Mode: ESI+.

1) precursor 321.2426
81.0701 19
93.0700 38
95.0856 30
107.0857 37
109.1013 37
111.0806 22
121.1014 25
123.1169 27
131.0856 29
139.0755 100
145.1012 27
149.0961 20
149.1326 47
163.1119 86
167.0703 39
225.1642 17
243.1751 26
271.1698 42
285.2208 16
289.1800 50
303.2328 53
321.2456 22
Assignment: Composition C20H33O3+; not identified further. Estimated probability 1.00. Eluted at 9.8 min.
Peak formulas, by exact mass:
  81.0701 C6H9+
  93.0700 C7H9+
  95.0856 C7H11+
  107.0857 C8H11+
  109.1013 C8H13+
  111.0806 C7H11O+
  123.1169 C9H15+
  131.0856 C10H11+
  139.0755 C8H11O2+
  145.1012 C11H13+
  149.0961 C10H13O+
  149.1326 C11H17+
  163.1119 C11H15O+
  167.0703 C9H11O3+
  225.1642 C17H21+
  243.1751 C17H23O+
  285.2208 C20H29O+
  303.2328 C20H31O2+
  321.2456 C20H33O3+ precursor

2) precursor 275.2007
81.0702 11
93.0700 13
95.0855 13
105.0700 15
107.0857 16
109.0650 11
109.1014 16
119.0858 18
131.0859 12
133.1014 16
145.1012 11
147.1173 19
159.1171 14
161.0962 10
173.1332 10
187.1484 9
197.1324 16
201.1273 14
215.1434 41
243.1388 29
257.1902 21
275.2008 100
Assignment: Composition C18H27O2+; not identified further. Estimated probability 1.00. Eluted at 9.8 min.
Peak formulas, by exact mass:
  81.0702 C6H9+
  93.0700 C7H9+
  95.0855 C7H11+
  105.0700 C8H9+
  107.0857 C8H11+
  109.0650 C7H9O+
  109.1014 C8H13+
  119.0858 C9H11+
  131.0859 C10H11+
  133.1014 C10H13+
  145.1012 C11H13+
  147.1173 C11H15+
  159.1171 C12H15+
  161.0962 C11H13O+
  173.1332 C13H17+
  187.1484 C14H19+
  197.1324 C15H17+
  201.1273 C14H17O+
  215.1434 C15H19O+
  257.1902 C18H25O+
  275.2008 C18H27O2+ precursor

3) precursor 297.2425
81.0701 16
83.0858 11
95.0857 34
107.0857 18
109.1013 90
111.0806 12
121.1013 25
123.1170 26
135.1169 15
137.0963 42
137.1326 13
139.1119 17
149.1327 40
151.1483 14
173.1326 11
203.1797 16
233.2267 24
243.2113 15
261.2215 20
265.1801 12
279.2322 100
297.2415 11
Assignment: C18H33O3+; most likely C18H32O3 as [M+H]+. No structure assigned. Estimated probability 0.76. Eluted at 9.8 min.
Peak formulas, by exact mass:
  81.0701 C6H9+
  83.0858 C6H11+
  95.0857 C7H11+
  107.0857 C8H11+
  109.1013 C8H13+
  111.0806 C7H11O+
  123.1170 C9H15+
  135.1169 C10H15+
  137.0963 C9H13O+
  137.1326 C10H17+
  139.1119 C9H15O+
  149.1327 C11H17+
  151.1483 C11H19+
  203.1797 C15H23+
  233.2267 C17H29+
  243.2113 C18H27+
  261.2215 C18H29O+
  279.2322 C18H31O2+
  297.2415 C18H33O3+ precursor

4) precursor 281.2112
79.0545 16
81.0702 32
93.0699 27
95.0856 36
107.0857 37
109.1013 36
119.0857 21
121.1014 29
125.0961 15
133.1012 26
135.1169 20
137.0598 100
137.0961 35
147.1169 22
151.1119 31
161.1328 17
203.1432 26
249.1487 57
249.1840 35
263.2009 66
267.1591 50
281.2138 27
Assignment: Composition C17H29O3+; not identified further. Estimated probability 0.99. Eluted at 9.8 min.
Peak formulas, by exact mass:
  79.0545 C6H7+
  81.0702 C6H9+
  93.0699 C7H9+
  95.0856 C7H11+
  107.0857 C8H11+
  109.1013 C8H13+
  119.0857 C9H11+
  125.0961 C8H13O+
  133.1012 C10H13+
  135.1169 C10H15+
  137.0598 C8H9O2+
  137.0961 C9H13O+
  147.1169 C11H15+
  151.1119 C10H15O+
  161.1328 C12H17+
  203.1432 C14H19O+
  263.2009 C17H27O2+
  281.2138 C17H29O3+ precursor

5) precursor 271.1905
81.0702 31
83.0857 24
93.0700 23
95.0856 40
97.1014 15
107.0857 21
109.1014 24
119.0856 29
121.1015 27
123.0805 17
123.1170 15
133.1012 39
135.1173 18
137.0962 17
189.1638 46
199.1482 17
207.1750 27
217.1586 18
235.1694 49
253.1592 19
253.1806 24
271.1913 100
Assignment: Composition C15H27O4+; not identified further. Likely class: Fatty Acyls. Estimated probability 1.00. Eluted at 9.8 min.
Peak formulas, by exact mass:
  81.0702 C6H9+
  83.0857 C6H11+
  93.0700 C7H9+
  95.0856 C7H11+
  97.1014 C7H13+
  107.0857 C8H11+
  109.1014 C8H13+
  119.0856 C9H11+
  123.0805 C8H11O+
  123.1170 C9H15+
  133.1012 C10H13+
  135.1173 C10H15+
  137.0962 C9H13O+
  189.1638 C14H21+
  199.1482 C15H19+
  207.1750 C14H23O+
  217.1586 C15H21O+
  235.1694 C15H23O2+
  253.1806 C15H25O3+
  271.1913 C15H27O4+ precursor

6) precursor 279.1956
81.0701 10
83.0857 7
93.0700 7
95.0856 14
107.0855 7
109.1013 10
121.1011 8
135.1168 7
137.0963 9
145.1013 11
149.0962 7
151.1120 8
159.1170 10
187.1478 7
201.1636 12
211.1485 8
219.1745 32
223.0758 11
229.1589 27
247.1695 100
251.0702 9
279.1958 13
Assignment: Composition C17H27O3+; not identified further. Estimated probability 1.00. Eluted at 9.8 min.
Peak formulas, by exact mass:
  81.0701 C6H9+
  83.0857 C6H11+
  93.0700 C7H9+
  95.0856 C7H11+
  107.0855 C8H11+
  109.1013 C8H13+
  135.1168 C10H15+
  137.0963 C9H13O+
  145.1013 C11H13+
  149.0962 C10H13O+
  151.1120 C10H15O+
  159.1170 C12H15+
  187.1478 C14H19+
  201.1636 C15H21+
  211.1485 C16H19+
  219.1745 C15H23O+
  229.1589 C16H21O+
  247.1695 C16H23O2+
  279.1958 C17H27O3+ precursor

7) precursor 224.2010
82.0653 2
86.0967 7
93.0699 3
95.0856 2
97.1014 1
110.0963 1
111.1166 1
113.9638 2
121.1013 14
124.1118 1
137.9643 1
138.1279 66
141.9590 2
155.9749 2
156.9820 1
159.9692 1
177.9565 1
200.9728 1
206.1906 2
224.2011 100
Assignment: Composition C14H26NO+; not identified further. Estimated probability 1.00. Eluted at 9.8 min.
Peak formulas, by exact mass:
  86.0967 C5H12N+
  93.0699 C7H9+
  138.1279 C9H16N+
  224.2011 C14H26NO+ precursor

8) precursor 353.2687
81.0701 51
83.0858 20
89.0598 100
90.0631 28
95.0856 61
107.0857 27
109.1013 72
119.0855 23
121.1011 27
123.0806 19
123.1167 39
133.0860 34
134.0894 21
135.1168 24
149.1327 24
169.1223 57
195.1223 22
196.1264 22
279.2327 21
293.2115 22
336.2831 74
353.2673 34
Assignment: C21H37O4+; most likely C21H36O4 as [M+H]+. No structure assigned. Estimated probability 1.00. Eluted at 9.8 min.
Peak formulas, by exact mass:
  81.0701 C6H9+
  83.0858 C6H11+
  95.0856 C7H11+
  107.0857 C8H11+
  109.1013 C8H13+
  119.0855 C9H11+
  123.0806 C8H11O+
  123.1167 C9H15+
  135.1168 C10H15+
  149.1327 C11H17+
  169.1223 C10H17O2+
  279.2327 C18H31O2+
  293.2115 C18H29O3+
  353.2673 C21H37O4+ precursor

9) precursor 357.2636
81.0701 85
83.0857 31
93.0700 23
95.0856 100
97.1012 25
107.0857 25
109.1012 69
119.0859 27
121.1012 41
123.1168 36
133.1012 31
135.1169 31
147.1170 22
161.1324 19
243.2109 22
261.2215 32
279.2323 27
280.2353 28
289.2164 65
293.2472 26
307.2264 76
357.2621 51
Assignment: C20H37O5+; most likely C20H36O5 as [M+H]+. No structure assigned. Estimated probability 0.88. Eluted at 9.8 min.
Peak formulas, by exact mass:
  81.0701 C6H9+
  83.0857 C6H11+
  93.0700 C7H9+
  95.0856 C7H11+
  97.1012 C7H13+
  107.0857 C8H11+
  109.1012 C8H13+
  119.0859 C9H11+
  123.1168 C9H15+
  133.1012 C10H13+
  135.1169 C10H15+
  147.1170 C11H15+
  161.1324 C12H17+
  243.2109 C18H27+
  261.2215 C18H29O+
  279.2323 C18H31O2+
  289.2164 C19H29O2+
  293.2472 C19H33O2+
  307.2264 C19H31O3+
  357.2621 C20H37O5+ precursor

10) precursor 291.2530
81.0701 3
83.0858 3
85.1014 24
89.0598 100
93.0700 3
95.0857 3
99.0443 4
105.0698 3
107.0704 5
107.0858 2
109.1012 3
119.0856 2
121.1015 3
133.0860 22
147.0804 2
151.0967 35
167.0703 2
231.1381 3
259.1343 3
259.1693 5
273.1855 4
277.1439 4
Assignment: C16H35O4+; most likely C16H34O4 as [M+H]+. No structure assigned. Likely class: Organooxygen compounds. Estimated probability 0.95. Eluted at 9.8 min.
Peak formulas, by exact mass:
  85.1014 C6H13+
  107.0704 C4H11O3+
  151.0967 C6H15O4+
Possible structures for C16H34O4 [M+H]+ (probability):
  30% 2-[2-(2-decoxyethoxy)ethoxy]ethanol, CCCCCCCCCCOCCOCCOCCO
  16% 2-[2-[2-(8-methylnonoxy)ethoxy]ethoxy]ethanol, CC(C)CCCCCCCOCCOCCOCCO
  6% 2-[2-[2-(7-methylnonoxy)ethoxy]ethoxy]ethanol, CCC(C)CCCCCCOCCOCCOCCO
  6% 2-[2-[2-(3-methylnonoxy)ethoxy]ethoxy]ethanol, CCCCCCC(C)CCOCCOCCOCCO
  42% none of these

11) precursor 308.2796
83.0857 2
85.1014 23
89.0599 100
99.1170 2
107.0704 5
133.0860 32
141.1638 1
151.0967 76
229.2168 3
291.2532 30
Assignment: C16H38NO4+; most likely C16H34O4 as [M+NH4]+. No structure assigned. Likely class: Organooxygen compounds. Estimated probability 0.99. Eluted at 9.8 min.
Peak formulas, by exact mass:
  85.1014 C6H13+
  107.0704 C4H11O3+
  151.0967 C6H15O4+
  291.2532 C16H35O4+
Possible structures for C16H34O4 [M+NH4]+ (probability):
  55% 2-[2-(2-decoxyethoxy)ethoxy]ethanol, CCCCCCCCCCOCCOCCOCCO
  11% 2-[2-[2-(8-methylnonoxy)ethoxy]ethoxy]ethanol, CC(C)CCCCCCCOCCOCCOCCO
  34% none of these

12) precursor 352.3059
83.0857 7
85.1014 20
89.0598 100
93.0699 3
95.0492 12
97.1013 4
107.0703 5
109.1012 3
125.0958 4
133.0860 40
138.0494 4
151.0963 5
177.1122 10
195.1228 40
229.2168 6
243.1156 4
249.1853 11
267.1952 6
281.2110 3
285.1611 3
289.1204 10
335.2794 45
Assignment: C18H42NO5+; most likely C18H38O5 as [M+NH4]+. No structure assigned. Likely class: Organooxygen compounds. Estimated probability 0.95. Eluted at 9.8 min.
Peak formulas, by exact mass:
  83.0857 C6H11+
  85.1014 C6H13+
  95.0492 C6H7O+
  107.0703 C4H11O3+
  125.0958 C8H13O+
  151.0963 C6H15O4+
  195.1228 C8H19O5+
  335.2794 C18H39O5+
Possible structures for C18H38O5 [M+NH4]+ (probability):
  37% 2-[2-[2-(2-decoxyethoxy)ethoxy]ethoxy]ethanol, CCCCCCCCCCOCCOCCOCCOCCO
  5% 2-[2-[2-[2-(8-methylnonoxy)ethoxy]ethoxy]ethoxy]ethanol, CC(C)CCCCCCCOCCOCCOCCOCCO
  58% none of these

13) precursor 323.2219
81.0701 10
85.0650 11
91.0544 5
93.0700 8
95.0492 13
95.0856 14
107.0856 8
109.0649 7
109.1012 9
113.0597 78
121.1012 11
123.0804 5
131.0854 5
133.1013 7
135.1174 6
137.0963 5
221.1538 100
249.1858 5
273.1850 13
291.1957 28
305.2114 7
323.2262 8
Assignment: Composition C19H31O4+; not identified further. Estimated probability 1.00. Eluted at 9.9 min.
Peak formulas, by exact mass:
  81.0701 C6H9+
  85.0650 C5H9O+
  91.0544 C7H7+
  93.0700 C7H9+
  95.0492 C6H7O+
  95.0856 C7H11+
  107.0856 C8H11+
  109.0649 C7H9O+
  109.1012 C8H13+
  113.0597 C6H9O2+
  123.0804 C8H11O+
  131.0854 C10H11+
  133.1013 C10H13+
  135.1174 C10H15+
  137.0963 C9H13O+
  221.1538 C14H21O2+
  249.1858 C16H25O2+
  273.1850 C18H25O2+
  291.1957 C18H27O3+
  305.2114 C19H29O3+

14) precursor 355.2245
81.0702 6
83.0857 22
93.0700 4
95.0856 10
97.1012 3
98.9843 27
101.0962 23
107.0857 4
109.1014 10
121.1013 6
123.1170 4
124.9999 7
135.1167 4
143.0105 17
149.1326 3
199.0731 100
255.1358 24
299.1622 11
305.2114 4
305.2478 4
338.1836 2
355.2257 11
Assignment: C16H36O6P+; most likely C16H35O6P as [M+H]+. No structure assigned. Likely class: Organic phosphoric acids and derivatives. Estimated probability 0.97. Eluted at 9.9 min.
Peak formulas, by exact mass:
  81.0702 C6H9+
  83.0857 C6H11+
  95.0856 C7H11+
  98.9843 H4O4P+
  101.0962 C6H13O+
  107.0857 C8H11+
  109.1014 C8H13+
  123.1170 C9H15+
  124.9999 C2H6O4P+
  143.0105 C2H8O5P+
  199.0731 C6H16O5P+
  255.1358 C10H24O5P+
  299.1622 C12H28O6P+
  355.2257 C16H36O6P+ precursor
Possible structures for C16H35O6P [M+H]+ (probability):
  22% CCCCOCCOP(=O)(OCCCC)OCCOCCCC (in silico)
  78% none of these

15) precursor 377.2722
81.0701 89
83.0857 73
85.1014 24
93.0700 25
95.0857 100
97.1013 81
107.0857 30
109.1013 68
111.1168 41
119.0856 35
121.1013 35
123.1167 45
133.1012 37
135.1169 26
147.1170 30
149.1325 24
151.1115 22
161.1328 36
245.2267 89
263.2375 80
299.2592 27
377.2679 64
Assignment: No annotation. Eluted at 9.9 min.

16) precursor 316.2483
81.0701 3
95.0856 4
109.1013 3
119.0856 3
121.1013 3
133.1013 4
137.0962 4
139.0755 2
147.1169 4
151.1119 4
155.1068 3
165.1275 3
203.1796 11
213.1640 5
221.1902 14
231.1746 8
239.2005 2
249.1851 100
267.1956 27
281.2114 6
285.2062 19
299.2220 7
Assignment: Composition C17H34NO4+; not identified further. Estimated probability 1.00. Eluted at 9.9 min.
Peak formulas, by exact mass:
  147.1169 C11H15+
  203.1796 C15H23+
  213.1640 C16H21+
  221.1902 C15H25O+
  231.1746 C16H23O+
  249.1851 C16H25O2+
  267.1956 C16H27O3+
  281.2114 C17H29O3+
  285.2062 C16H29O4+
  299.2220 C17H31O4+

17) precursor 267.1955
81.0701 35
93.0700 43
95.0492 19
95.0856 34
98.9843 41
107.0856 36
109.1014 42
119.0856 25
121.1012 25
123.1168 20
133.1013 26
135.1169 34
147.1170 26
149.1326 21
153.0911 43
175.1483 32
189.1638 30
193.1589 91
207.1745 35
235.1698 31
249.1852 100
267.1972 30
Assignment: Composition C16H27O3+; not identified further. Possibly formed in the source. Estimated probability 1.00. Eluted at 9.9 min.
Peak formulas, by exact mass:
  81.0701 C6H9+
  93.0700 C7H9+
  95.0492 C6H7O+
  95.0856 C7H11+
  107.0856 C8H11+
  109.1014 C8H13+
  119.0856 C9H11+
  123.1168 C9H15+
  133.1013 C10H13+
  135.1169 C10H15+
  147.1170 C11H15+
  149.1326 C11H17+
  153.0911 C9H13O2+
  175.1483 C13H19+
  189.1638 C14H21+
  193.1589 C13H21O+
  207.1745 C14H23O+
  235.1698 C15H23O2+
  249.1852 C16H25O2+
  267.1972 C16H27O3+ precursor

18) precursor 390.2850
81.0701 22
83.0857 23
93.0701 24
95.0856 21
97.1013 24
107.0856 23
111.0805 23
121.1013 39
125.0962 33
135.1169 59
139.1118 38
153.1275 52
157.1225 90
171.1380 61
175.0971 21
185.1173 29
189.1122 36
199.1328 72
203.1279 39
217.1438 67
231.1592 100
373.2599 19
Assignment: C20H40NO6+; most likely C20H36O6 as [M+NH4]+. No structure assigned. Estimated probability 0.95. Eluted at 9.9 min.
Peak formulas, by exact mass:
  81.0701 C6H9+
  83.0857 C6H11+
  93.0701 C7H9+
  95.0856 C7H11+
  97.1013 C7H13+
  107.0856 C8H11+
  111.0805 C7H11O+
  125.0962 C8H13O+
  135.1169 C10H15+
  139.1118 C9H15O+
  153.1275 C10H17O+
  157.1225 C9H17O2+
  171.1380 C10H19O2+
  175.0971 C8H15O4+
  185.1173 C10H17O3+
  189.1122 C9H17O4+
  199.1328 C11H19O3+
  203.1279 C10H19O4+
  217.1438 C11H21O4+
  231.1592 C12H23O4+
  373.2599 C20H37O6+

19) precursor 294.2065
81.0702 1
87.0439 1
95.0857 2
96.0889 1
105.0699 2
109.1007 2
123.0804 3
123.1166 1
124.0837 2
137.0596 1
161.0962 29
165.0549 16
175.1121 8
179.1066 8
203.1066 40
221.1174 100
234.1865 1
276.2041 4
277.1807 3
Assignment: Composition C17H28NO3+; not identified further. Likely class: Benzene and substituted derivatives. Estimated probability 1.00. Eluted at 10.0 min.
Peak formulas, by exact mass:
  161.0962 C11H13O+
  165.0549 C9H9O3+
  175.1121 C12H15O+
  179.1066 C11H15O2+
  221.1174 C13H17O3+

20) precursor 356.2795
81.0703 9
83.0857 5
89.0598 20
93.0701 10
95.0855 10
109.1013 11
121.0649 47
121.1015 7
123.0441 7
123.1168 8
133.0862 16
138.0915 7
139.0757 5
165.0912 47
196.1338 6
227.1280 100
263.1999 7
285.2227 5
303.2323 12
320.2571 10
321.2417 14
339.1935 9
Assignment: C20H38NO4+; most likely C20H34O4 as [M+NH4]+. No structure assigned. Likely class: Benzene and substituted derivatives. Estimated probability 0.92. Eluted at 10.0 min.
Peak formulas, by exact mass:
  81.0703 C6H9+
  83.0857 C6H11+
  93.0701 C7H9+
  95.0855 C7H11+
  109.1013 C8H13+
  121.0649 C8H9O+
  123.0441 C7H7O2+
  123.1168 C9H15+
  139.0757 C8H11O2+
  165.0912 C10H13O2+
  196.1338 C11H18NO2+
  227.1280 C12H19O4+
  263.1999 C17H27O2+
  303.2323 C20H31O2+
  321.2417 C20H33O3+
Possible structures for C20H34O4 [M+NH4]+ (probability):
  49% CC(C)(C)CC(C)(C)c1ccc(OCCOCCOCCO)cc1
  51% none of these

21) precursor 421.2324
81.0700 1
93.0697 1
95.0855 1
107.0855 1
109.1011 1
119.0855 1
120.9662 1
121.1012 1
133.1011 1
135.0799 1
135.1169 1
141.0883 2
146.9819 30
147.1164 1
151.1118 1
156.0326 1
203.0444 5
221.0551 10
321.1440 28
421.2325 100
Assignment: C18H39NaO7P+; most likely C18H39O7P as [M+Na]+. No structure assigned. Likely class: Organic phosphoric acids and derivatives. Estimated probability 1.00. Eluted at 10.0 min.
Peak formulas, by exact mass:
  141.0883 C6H14NaO2+
  146.9819 C2H5NaO4P+
  203.0444 C6H13NaO4P+
  221.0551 C6H15NaO5P+
  321.1440 C12H27NaO6P+
  421.2325 C18H39NaO7P+ precursor
Possible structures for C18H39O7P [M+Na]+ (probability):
  17% Tri(butoxyethyl)phosphate, CCCCOCCOP(=O)(OCCOCCCC)OCCOCCCC
  83% none of these

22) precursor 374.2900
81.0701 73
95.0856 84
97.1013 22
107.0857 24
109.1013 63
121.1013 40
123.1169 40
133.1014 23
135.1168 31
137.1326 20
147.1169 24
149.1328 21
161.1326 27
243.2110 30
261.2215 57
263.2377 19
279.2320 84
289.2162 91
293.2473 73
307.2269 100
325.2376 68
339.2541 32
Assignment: Composition C20H40NO5+; not identified further. Estimated probability 1.00. Eluted at 10.0 min.
Peak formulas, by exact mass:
  81.0701 C6H9+
  95.0856 C7H11+
  97.1013 C7H13+
  107.0857 C8H11+
  109.1013 C8H13+
  123.1169 C9H15+
  133.1014 C10H13+
  135.1168 C10H15+
  137.1326 C10H17+
  147.1169 C11H15+
  149.1328 C11H17+
  161.1326 C12H17+
  243.2110 C18H27+
  261.2215 C18H29O+
  263.2377 C18H31O+
  279.2320 C18H31O2+
  289.2162 C19H29O2+
  293.2473 C19H33O2+
  307.2269 C19H31O3+
  325.2376 C19H33O4+
  339.2541 C20H35O4+

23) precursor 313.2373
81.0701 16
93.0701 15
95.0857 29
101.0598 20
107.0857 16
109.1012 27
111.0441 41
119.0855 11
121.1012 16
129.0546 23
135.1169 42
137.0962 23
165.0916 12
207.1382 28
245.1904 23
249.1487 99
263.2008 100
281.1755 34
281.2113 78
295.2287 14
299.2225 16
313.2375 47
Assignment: Composition C18H33O4+; not identified further. Estimated probability 1.00. Eluted at 10.0 min.
Peak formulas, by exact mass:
  81.0701 C6H9+
  93.0701 C7H9+
  95.0857 C7H11+
  101.0598 C5H9O2+
  107.0857 C8H11+
  109.1012 C8H13+
  111.0441 C6H7O2+
  119.0855 C9H11+
  129.0546 C6H9O3+
  135.1169 C10H15+
  137.0962 C9H13O+
  165.0916 C10H13O2+
  245.1904 C17H25O+
  263.2008 C17H27O2+
  281.2113 C17H29O3+
  299.2225 C17H31O4+
  313.2375 C18H33O4+ precursor

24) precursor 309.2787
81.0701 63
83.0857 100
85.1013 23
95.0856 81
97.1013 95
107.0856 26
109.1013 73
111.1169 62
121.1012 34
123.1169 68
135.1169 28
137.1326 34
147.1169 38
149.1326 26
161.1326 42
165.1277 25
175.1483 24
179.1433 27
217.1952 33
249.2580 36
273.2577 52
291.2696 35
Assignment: Composition C20H37O2+; not identified further. Estimated probability 1.00. Eluted at 10.1 min.
Peak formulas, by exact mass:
  81.0701 C6H9+
  83.0857 C6H11+
  85.1013 C6H13+
  95.0856 C7H11+
  97.1013 C7H13+
  107.0856 C8H11+
  109.1013 C8H13+
  111.1169 C8H15+
  123.1169 C9H15+
  135.1169 C10H15+
  137.1326 C10H17+
  147.1169 C11H15+
  149.1326 C11H17+
  161.1326 C12H17+
  165.1277 C11H17O+
  179.1433 C12H19O+
  249.2580 C18H33+
  273.2577 C20H33+

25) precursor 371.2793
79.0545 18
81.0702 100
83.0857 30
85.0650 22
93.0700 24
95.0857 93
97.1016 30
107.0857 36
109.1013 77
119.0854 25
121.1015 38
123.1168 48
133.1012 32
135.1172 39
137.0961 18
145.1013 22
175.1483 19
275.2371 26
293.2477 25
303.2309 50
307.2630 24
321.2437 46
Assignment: Composition C21H39O5+; not identified further. Estimated probability 1.00. Eluted at 10.1 min.
Peak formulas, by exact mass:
  79.0545 C6H7+
  81.0702 C6H9+
  83.0857 C6H11+
  85.0650 C5H9O+
  93.0700 C7H9+
  95.0857 C7H11+
  97.1016 C7H13+
  107.0857 C8H11+
  109.1013 C8H13+
  119.0854 C9H11+
  123.1168 C9H15+
  133.1012 C10H13+
  135.1172 C10H15+
  137.0961 C9H13O+
  145.1013 C11H13+
  175.1483 C13H19+
  275.2371 C19H31O+
  293.2477 C19H33O2+
  307.2630 C20H35O2+
  321.2437 C20H33O3+

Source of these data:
Source given for the study: environmental samples
Preparation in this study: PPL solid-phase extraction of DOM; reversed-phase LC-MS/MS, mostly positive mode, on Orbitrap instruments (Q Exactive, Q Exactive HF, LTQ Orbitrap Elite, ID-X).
Sample metadata: material: algae extract 45% in marine DOM; extract: PPL solid-phase extraction; method: laboratory 1
Dataset: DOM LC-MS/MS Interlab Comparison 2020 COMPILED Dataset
